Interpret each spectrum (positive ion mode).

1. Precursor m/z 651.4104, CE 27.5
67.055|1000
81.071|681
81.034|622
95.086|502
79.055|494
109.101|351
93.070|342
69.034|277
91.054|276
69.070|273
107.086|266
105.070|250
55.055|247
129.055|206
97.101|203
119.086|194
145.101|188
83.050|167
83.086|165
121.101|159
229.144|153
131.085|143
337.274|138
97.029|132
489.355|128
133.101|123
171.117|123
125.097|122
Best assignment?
Composition C36H59O10+; not identified further.
Fragment ions: 55.055: C4H7+; 67.055: C5H7+; 69.034: C4H5O+; 69.070: C5H9+; 79.055: C6H7+; 81.034: C5H5O+; 81.071: C6H9+; 83.050: C5H7O+; 83.086: C6H11+; 91.054: C7H7+; 93.070: C7H9+; 95.086: C7H11+; 97.029: C5H5O2+; 97.101: C7H13+; 105.070: C8H9+; 107.086: C8H11+; 109.101: C8H13+; 119.086: C9H11+; 121.101: C9H13+; 125.097: C8H13O+; 129.055: C6H9O3+; 131.085: C10H11+; 133.101: C10H13+; 145.101: C11H13+; 171.117: C13H15+; 229.144: C12H21O4+; 337.274: C21H37O3+

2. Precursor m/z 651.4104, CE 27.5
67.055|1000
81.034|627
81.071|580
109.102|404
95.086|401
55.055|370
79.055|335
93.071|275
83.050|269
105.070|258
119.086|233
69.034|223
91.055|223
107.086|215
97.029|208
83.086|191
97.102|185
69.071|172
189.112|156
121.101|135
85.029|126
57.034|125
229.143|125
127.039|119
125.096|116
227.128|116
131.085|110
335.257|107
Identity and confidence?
Composition C36H59O10+; not identified further.
Fragment ions: 55.055: C4H7+; 57.034: C3H5O+; 67.055: C5H7+; 69.034: C4H5O+; 69.071: C5H9+; 79.055: C6H7+; 81.034: C5H5O+; 81.071: C6H9+; 83.050: C5H7O+; 83.086: C6H11+; 85.029: C4H5O2+; 91.055: C7H7+; 93.071: C7H9+; 95.086: C7H11+; 97.029: C5H5O2+; 97.102: C7H13+; 105.070: C8H9+; 107.086: C8H11+; 109.102: C8H13+; 119.086: C9H11+; 121.101: C9H13+; 125.096: C8H13O+; 127.039: C6H7O3+; 131.085: C10H11+; 189.112: C9H17O4+; 227.128: C12H19O4+; 229.143: C12H21O4+; 335.257: C21H35O3+

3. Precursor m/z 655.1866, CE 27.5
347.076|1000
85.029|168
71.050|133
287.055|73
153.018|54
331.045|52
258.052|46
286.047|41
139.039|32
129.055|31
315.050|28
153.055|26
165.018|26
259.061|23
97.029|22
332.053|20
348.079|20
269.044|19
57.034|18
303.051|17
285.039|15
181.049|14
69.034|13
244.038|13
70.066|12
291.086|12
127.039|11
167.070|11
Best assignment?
Composition C29H35O17+; not identified further.
Fragment ions: 71.050: C4H7O+; 85.029: C4H5O2+; 153.018: C7H5O4+; 287.055: C15H11O6+; 331.045: C16H11O8+; 347.076: C17H15O8+

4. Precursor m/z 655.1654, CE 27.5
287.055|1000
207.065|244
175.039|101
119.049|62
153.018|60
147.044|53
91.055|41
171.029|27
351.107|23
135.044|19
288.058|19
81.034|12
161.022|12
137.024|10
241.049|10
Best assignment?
Composition C32H31O15+; not identified further.
Fragment ions: 91.055: C7H7+; 119.049: C8H7O+; 147.044: C9H7O2+; 153.018: C7H5O4+; 175.039: C10H7O3+; 207.065: C11H11O4+; 287.055: C15H11O6+

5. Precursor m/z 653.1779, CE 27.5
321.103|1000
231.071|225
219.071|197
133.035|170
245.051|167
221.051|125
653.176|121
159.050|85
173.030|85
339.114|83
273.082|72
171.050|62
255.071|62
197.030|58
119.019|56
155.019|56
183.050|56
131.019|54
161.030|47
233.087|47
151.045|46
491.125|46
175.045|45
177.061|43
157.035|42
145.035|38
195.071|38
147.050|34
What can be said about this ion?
Unassigned.

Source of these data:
Study organism: Indigofera bungeana
Mass spectrometer: Q Exactive
Data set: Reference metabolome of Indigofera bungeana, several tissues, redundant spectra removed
